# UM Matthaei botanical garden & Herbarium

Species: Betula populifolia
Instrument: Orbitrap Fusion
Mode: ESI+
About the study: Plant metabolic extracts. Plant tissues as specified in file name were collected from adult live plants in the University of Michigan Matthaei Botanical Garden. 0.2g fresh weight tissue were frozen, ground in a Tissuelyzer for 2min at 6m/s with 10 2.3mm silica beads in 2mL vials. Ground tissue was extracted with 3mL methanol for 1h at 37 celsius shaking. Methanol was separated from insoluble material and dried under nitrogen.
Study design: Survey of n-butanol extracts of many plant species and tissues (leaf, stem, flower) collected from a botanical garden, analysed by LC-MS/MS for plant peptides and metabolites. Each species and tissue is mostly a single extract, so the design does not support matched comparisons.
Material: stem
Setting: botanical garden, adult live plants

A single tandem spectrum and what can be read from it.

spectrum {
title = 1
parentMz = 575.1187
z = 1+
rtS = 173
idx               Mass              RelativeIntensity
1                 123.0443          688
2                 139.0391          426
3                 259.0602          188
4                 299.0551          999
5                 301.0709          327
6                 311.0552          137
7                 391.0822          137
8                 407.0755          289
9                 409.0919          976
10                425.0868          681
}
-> Composition C30H23O12+; not identified further. Estimated probability 1.00.
Fragment ions: 123.0443 C7H7O2+ | 139.0391 C7H7O3+ | 259.0602 C14H11O5+ | 299.0551 C16H11O6+ | 301.0709 C16H13O6+ | 311.0552 C17H11O6+ | 391.0822 C22H15O7+ (loss of C8H8O5) | 407.0755 C22H15O8+ (loss of C8H8O4) | 409.0919 C22H17O8+ (loss of C8H6O4) | 425.0868 C22H17O9+ (loss of C8H6O3)
